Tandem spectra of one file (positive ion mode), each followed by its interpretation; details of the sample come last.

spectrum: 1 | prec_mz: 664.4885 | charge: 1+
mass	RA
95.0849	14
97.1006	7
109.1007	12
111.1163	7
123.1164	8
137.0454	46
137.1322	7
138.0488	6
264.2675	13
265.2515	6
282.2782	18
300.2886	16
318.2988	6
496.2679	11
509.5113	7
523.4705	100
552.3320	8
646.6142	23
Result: Level 3: PE 30:0 | C35H70NO8P | [M+H]+. Eluted at 18.5 min.
Assigned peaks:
  m/z 523.4705 C33H63O4+
  m/z 318.2988 C18H40NO3+
  m/z 300.2886 C18H38NO2+
  m/z 282.2782 C18H36NO+
  m/z 265.2515 C18H33O+
  m/z 264.2675 C18H34N+
  m/z 137.1322 C10H17+
  m/z 123.1164 C9H15+
  m/z 111.1163 C8H15+
  m/z 109.1007 C8H13+
  m/z 97.1006 C7H13+
  m/z 95.0849 C7H11+

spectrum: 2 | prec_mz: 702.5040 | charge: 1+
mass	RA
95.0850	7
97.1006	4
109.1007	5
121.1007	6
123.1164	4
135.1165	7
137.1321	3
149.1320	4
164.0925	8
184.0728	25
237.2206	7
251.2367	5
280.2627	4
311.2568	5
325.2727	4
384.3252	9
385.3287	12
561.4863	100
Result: Ion formula C38H73NO8P+; adduct and structure open. Likely class: Glycerophospholipids. Eluted at 19.0 min.
Assigned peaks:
  m/z 561.4863 C36H65O4+
  m/z 385.3287 C23H45O4+
  m/z 384.3252 C26H42NO+
  m/z 325.2727 C20H37O3+
  m/z 311.2568 C19H35O3+
  m/z 251.2367 C17H31O+
  m/z 237.2206 C16H29O+
  m/z 184.0728 C5H15NO4P+
  m/z 149.1320 C11H17+
  m/z 135.1165 C10H15+
  m/z 121.1007 C9H13+
  m/z 109.1007 C8H13+
  m/z 97.1006 C7H13+
  m/z 95.0850 C7H11+

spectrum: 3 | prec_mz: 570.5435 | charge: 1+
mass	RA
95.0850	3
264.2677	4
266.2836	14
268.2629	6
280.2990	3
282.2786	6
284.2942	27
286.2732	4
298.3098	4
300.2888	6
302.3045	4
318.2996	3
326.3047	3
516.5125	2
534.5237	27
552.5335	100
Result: Ion C35H72NO4+, likely [M+H]+ of C35H71NO4; structure open. Eluted at 20.7 min.
Assigned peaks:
  m/z 552.5335 C35H70NO3+ (H2O lost)
  m/z 534.5237 C35H68NO2+ (2 H2O lost)
  m/z 302.3045 C18H40NO2+
  m/z 300.2888 C18H38NO2+
  m/z 298.3098 C19H40NO+
  m/z 286.2732 C17H36NO2+
  m/z 284.2942 C18H38NO+
  m/z 282.2786 C18H36NO+
  m/z 268.2629 C17H34NO+
  m/z 266.2836 C18H36N+

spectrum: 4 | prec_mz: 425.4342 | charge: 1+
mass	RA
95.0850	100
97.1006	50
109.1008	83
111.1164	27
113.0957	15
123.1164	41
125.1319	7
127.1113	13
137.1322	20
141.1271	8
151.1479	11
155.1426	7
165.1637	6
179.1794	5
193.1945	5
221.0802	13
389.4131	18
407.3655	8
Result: Ion C28H57O2+, likely [M+H]+ of C28H56O2; structure open. Likely class: Fatty Acyls. Eluted at 17.9 min.
Assigned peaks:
  m/z 389.4131 C28H53+ (2 H2O lost)
  m/z 193.1945 C14H25+
  m/z 179.1794 C13H23+
  m/z 165.1637 C12H21+
  m/z 155.1426 C10H19O+
  m/z 151.1479 C11H19+
  m/z 141.1271 C9H17O+
  m/z 137.1322 C10H17+
  m/z 127.1113 C8H15O+
  m/z 125.1319 C9H17+
  m/z 123.1164 C9H15+
  m/z 113.0957 C7H13O+
  m/z 111.1164 C8H15+
  m/z 109.1008 C8H13+
  m/z 97.1006 C7H13+
  m/z 95.0850 C7H11+

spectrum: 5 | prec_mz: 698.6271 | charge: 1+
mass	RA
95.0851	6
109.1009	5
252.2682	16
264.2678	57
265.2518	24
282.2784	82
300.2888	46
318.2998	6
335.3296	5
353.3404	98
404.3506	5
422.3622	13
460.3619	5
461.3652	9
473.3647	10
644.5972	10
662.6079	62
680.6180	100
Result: Ion C42H84NO6+, likely [M+H]+ of C42H83NO6; structure open. Likely class: Sphingolipids. Eluted at 18.8 min.
Assigned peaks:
  m/z 680.6180 C42H82NO5+ (H2O lost)
  m/z 662.6079 C42H80NO4+ (2 H2O lost)
  m/z 644.5972 C42H78NO3+ (3 H2O lost)
  m/z 460.3619 C25H50NO6+
  m/z 353.3404 C23H45O2+
  m/z 335.3296 C23H43O+
  m/z 318.2998 C18H40NO3+
  m/z 300.2888 C18H38NO2+
  m/z 282.2784 C18H36NO+
  m/z 265.2518 C18H33O+
  m/z 264.2678 C18H34N+
  m/z 252.2682 C17H34N+
  m/z 109.1009 C8H13+
  m/z 95.0851 C7H11+

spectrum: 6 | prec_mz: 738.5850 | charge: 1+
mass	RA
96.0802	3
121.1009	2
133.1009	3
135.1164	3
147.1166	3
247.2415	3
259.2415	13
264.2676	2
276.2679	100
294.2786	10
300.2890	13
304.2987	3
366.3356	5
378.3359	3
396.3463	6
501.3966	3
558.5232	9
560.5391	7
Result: Ion C43H80NO8+, likely [M+H]+ of C43H79NO8; structure open. Likely class: Sphingolipids. Eluted at 20.6 min.
Assigned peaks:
  m/z 560.5391 C37H70NO2+
  m/z 558.5232 C37H68NO2+
  m/z 396.3463 C24H46NO3+
  m/z 366.3356 C23H44NO2+
  m/z 300.2890 C18H38NO2+
  m/z 294.2786 C19H36NO+
  m/z 276.2679 C19H34N+
  m/z 259.2415 C19H31+

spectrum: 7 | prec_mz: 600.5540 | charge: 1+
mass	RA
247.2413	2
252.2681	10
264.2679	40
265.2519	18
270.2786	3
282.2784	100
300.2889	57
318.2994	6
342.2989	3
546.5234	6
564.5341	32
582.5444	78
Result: Ion C36H74NO5+, likely [M+H]+ of C36H73NO5; structure open. Eluted at 21.3 min.
Assigned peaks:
  m/z 582.5444 C36H72NO4+ (H2O lost)
  m/z 564.5341 C36H70NO3+ (2 H2O lost)
  m/z 546.5234 C36H68NO2+ (3 H2O lost)
  m/z 318.2994 C18H40NO3+
  m/z 300.2889 C18H38NO2+
  m/z 282.2784 C18H36NO+
  m/z 265.2519 C18H33O+
  m/z 264.2679 C18H34N+
  m/z 252.2681 C17H34N+

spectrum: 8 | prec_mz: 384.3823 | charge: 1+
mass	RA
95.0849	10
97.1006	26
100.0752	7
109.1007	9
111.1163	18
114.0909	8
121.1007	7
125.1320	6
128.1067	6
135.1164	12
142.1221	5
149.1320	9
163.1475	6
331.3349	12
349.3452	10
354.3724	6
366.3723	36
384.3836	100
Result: Ion formula C24H50NO2+; adduct and structure open. Eluted at 18.1 min.
Assigned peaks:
  m/z 384.3836 C24H50NO2+ (precursor)
  m/z 366.3723 C24H48NO+ (H2O lost)
  m/z 354.3724 C23H48NO+ (CH2O lost)
  m/z 349.3452 C24H45O+ (H2O + NH3 lost)
  m/z 331.3349 C24H43+ (2 H2O + NH3 lost)
  m/z 163.1475 C12H19+
  m/z 149.1320 C11H17+
  m/z 142.1221 C8H16NO+
  m/z 135.1164 C10H15+
  m/z 128.1067 C7H14NO+
  m/z 125.1320 C9H17+
  m/z 121.1007 C9H13+
  m/z 114.0909 C6H12NO+
  m/z 111.1163 C8H15+
  m/z 109.1007 C8H13+
  m/z 100.0752 C5H10NO+
  m/z 97.1006 C7H13+
  m/z 95.0849 C7H11+

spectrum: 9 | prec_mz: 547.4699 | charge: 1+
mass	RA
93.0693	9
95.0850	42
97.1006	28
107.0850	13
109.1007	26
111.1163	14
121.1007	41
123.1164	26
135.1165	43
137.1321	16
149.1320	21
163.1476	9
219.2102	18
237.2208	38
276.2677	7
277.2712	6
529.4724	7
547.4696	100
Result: Ion C35H63O4+, likely [M+H-H2O]+ of C35H64O5; structure open. Likely class: Glycerolipids. Eluted at 17.7 min.
Assigned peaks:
  m/z 547.4696 C35H63O4+ (precursor)
  m/z 237.2208 C16H29O+
  m/z 219.2102 C16H27+
  m/z 163.1476 C12H19+
  m/z 149.1320 C11H17+
  m/z 137.1321 C10H17+
  m/z 135.1165 C10H15+
  m/z 123.1164 C9H15+
  m/z 121.1007 C9H13+
  m/z 111.1163 C8H15+
  m/z 109.1007 C8H13+
  m/z 107.0850 C8H11+
  m/z 97.1006 C7H13+
  m/z 95.0850 C7H11+
  m/z 93.0693 C7H9+

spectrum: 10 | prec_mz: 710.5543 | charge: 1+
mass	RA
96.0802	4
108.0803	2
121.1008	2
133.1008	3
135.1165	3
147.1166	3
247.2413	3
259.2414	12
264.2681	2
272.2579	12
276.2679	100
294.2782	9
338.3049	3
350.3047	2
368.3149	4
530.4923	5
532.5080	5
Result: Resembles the [M+H]+ spectrum of HexCer 34:3;O2 (m/z 696.5409); the precursor differs by +CH2. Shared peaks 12, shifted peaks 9. Likely C41H75NO8, observed as [M+H]+. Probably one more CH2 (methylated form or homolog); the site is not known. The formula is firmer than the structure. Eluted at 18.7 min.
Assigned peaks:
  m/z 532.5080 C35H66NO2+
  m/z 530.4923 C35H64NO2+
  m/z 368.3149 C22H42NO3+
  m/z 350.3047 C22H40NO2+
  m/z 338.3049 C21H40NO2+
  m/z 294.2782 C19H36NO+
  m/z 276.2679 C19H34N+
  m/z 272.2579 C16H34NO2+
  m/z 264.2681 C18H34N+
  m/z 259.2414 C19H31+
  m/z 247.2413 C18H31+
  m/z 147.1166 C11H15+
  m/z 135.1165 C10H15+
  m/z 133.1008 C10H13+
  m/z 121.1008 C9H13+
  m/z 108.0803 C7H10N+

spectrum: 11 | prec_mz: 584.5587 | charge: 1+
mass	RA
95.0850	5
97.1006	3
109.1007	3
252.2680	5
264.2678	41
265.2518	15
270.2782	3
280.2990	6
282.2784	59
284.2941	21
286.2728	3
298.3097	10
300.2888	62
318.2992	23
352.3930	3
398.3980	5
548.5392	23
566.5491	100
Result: C36H73NO4, [M+H]+: Cer 36:0;O3 or an isomer (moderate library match). (ceramide). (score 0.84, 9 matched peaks). Eluted at 21.9 min.
Assigned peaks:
  m/z 566.5491 C36H72NO3+ (H2O lost)
  m/z 548.5392 C36H70NO2+ (2 H2O lost)
  m/z 318.2992 C18H40NO3+
  m/z 300.2888 C18H38NO2+
  m/z 284.2941 C18H38NO+
  m/z 282.2784 C18H36NO+
  m/z 265.2518 C18H33O+
  m/z 264.2678 C18H34N+
  m/z 252.2680 C17H34N+
  m/z 95.0850 C7H11+

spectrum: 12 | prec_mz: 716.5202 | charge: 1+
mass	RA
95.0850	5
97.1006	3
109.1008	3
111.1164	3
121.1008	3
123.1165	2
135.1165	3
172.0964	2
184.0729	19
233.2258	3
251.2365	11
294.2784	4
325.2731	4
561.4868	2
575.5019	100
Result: Ion formula C39H75NO8P+; adduct and structure open. Likely class: Glycerophospholipids. Eluted at 19.0 min.
Assigned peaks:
  m/z 575.5019 C37H67O4+
  m/z 325.2731 C20H37O3+
  m/z 251.2365 C17H31O+
  m/z 184.0729 C5H15NO4P+
  m/z 95.0850 C7H11+

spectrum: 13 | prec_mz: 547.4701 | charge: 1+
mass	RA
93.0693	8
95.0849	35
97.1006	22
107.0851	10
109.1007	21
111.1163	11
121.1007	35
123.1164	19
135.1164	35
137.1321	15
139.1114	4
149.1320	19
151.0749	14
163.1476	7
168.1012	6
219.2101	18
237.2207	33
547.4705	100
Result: Ion formula C35H63O4+; adduct and structure open. Likely class: Glycerolipids. Eluted at 21.1 min.
Assigned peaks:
  m/z 547.4705 C35H63O4+ (precursor)
  m/z 237.2207 C16H29O+
  m/z 219.2101 C16H27+
  m/z 163.1476 C12H19+
  m/z 151.0749 C9H11O2+
  m/z 149.1320 C11H17+
  m/z 139.1114 C9H15O+
  m/z 137.1321 C10H17+
  m/z 135.1164 C10H15+
  m/z 123.1164 C9H15+
  m/z 121.1007 C9H13+
  m/z 111.1163 C8H15+
  m/z 109.1007 C8H13+
  m/z 107.0851 C8H11+
  m/z 97.1006 C7H13+
  m/z 95.0849 C7H11+
  m/z 93.0693 C7H9+

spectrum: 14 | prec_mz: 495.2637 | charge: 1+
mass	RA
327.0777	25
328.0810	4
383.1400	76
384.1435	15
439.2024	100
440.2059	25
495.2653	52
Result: Ion formula C30H40O4P+; adduct and structure open. Likely class: Organic phosphoric acids and derivatives. Eluted at 21.6 min.
Assigned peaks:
  m/z 495.2653 C30H40O4P+ (precursor)
  m/z 439.2024 C26H32O4P+ (C4H8 lost)
  m/z 383.1400 C22H24O4P+
  m/z 327.0777 C18H16O4P+

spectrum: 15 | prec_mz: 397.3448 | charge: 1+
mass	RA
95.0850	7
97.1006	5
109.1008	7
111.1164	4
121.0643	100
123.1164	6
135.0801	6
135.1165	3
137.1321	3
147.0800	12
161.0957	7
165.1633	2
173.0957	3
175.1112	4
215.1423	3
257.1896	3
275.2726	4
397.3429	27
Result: Best ion formula, uncertain: C28H45O+. Eluted at 17.2 min.
Assigned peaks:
  m/z 397.3429 C28H45O+ (precursor)
  m/z 161.0957 C11H13O+
  m/z 147.0800 C10H11O+
  m/z 135.0801 C9H11O+
  m/z 123.1164 C9H15+
  m/z 121.0643 C8H9O+
  m/z 111.1164 C8H15+
  m/z 109.1008 C8H13+
  m/z 97.1006 C7H13+
  m/z 95.0850 C7H11+

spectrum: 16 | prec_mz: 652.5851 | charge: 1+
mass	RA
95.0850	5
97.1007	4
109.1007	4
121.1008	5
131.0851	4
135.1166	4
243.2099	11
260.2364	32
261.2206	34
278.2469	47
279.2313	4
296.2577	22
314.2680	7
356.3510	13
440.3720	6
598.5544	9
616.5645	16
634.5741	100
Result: Ion C40H78NO5+, likely [M+H]+ of C40H77NO5; structure open. Eluted at 20.7 min.
Assigned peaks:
  m/z 634.5741 C40H76NO4+ (H2O lost)
  m/z 616.5645 C40H74NO3+ (2 H2O lost)
  m/z 598.5544 C40H72NO2+ (3 H2O lost)
  m/z 440.3720 C26H50NO4+
  m/z 356.3510 C22H46NO2+
  m/z 314.2680 C18H36NO3+
  m/z 296.2577 C18H34NO2+
  m/z 279.2313 C18H31O2+
  m/z 278.2469 C18H32NO+
  m/z 261.2206 C18H29O+
  m/z 260.2364 C18H30N+
  m/z 243.2099 C18H27+
  m/z 135.1166 C10H15+
  m/z 131.0851 C10H11+
  m/z 121.1008 C9H13+
  m/z 95.0850 C7H11+

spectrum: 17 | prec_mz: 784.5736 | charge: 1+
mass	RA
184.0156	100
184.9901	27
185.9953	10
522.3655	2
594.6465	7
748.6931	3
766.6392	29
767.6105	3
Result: Not annotated. Eluted at 18.1 min.

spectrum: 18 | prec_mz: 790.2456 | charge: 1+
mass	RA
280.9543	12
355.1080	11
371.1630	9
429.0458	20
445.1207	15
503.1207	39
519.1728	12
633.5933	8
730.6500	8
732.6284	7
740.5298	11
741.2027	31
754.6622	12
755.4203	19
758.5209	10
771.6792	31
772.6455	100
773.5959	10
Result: No confident match or formula. Eluted at 17.6 min.

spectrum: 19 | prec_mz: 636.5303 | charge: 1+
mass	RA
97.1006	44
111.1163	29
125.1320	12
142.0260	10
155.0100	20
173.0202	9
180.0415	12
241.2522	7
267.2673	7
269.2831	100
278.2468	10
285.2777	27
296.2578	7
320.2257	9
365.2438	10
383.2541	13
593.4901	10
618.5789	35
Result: Lipid PE O-30:0 (C35H74NO6P, [M+H]+); chains and positions are not fixed. Eluted at 21.3 min.
Assigned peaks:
  m/z 593.4901 C33H70O6P+ (C2H5N lost)
  m/z 383.2541 C18H40O6P+
  m/z 365.2438 C18H38O5P+
  m/z 296.2578 C18H34NO2+
  m/z 285.2777 C18H37O2+
  m/z 278.2468 C18H32NO+
  m/z 269.2831 C18H37O+
  m/z 267.2673 C18H35O+
  m/z 241.2522 C16H33O+
  m/z 180.0415 C5H11NO4P+
  m/z 173.0202 C3H10O6P+
  m/z 155.0100 C3H8O5P+
  m/z 142.0260 C2H9NO4P+
  m/z 125.1320 C9H17+
  m/z 111.1163 C8H15+
  m/z 97.1006 C7H13+

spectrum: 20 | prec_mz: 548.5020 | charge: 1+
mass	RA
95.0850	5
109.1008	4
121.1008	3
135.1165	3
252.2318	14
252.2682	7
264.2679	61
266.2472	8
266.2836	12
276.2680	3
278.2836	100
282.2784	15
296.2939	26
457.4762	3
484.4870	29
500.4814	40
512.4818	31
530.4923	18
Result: ceramide; Cer 35:3;O2; C35H65NO3; [M+H]+. Eluted at 20.2 min.
Assigned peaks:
  m/z 530.4923 C35H64NO2+ (H2O lost)
  m/z 512.4818 C35H62NO+ (2 H2O lost)
  m/z 500.4814 C34H62NO+ (CH4O2 lost)
  m/z 484.4870 C34H62N+ (CH2O2 + H2O lost)
  m/z 296.2939 C19H38NO+
  m/z 282.2784 C18H36NO+
  m/z 278.2836 C19H36N+
  m/z 266.2836 C18H36N+
  m/z 266.2472 C17H32NO+
  m/z 264.2679 C18H34N+
  m/z 252.2682 C17H34N+
  m/z 252.2318 C16H30NO+
  m/z 109.1008 C8H13+
  m/z 95.0850 C7H11+

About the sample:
Source given for the study: soil microbial community
Instrument: LTQ Orbitrap Velos Pro
Preparation in this study: Soil extracted with MPLEx (chloroform/methanol/water); lipid layer analysed by reversed-phase LC-MS/MS (CSH C18, 34 min gradient) on an LTQ Orbitrap Velos Pro, positive mode, HCD and CID.
Study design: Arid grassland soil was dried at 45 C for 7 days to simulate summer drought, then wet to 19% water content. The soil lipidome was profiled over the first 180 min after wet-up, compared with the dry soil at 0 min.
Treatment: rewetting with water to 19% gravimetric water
Material: arid grassland soil
Method: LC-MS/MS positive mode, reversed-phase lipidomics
Time: 30 min after wet-up
Project: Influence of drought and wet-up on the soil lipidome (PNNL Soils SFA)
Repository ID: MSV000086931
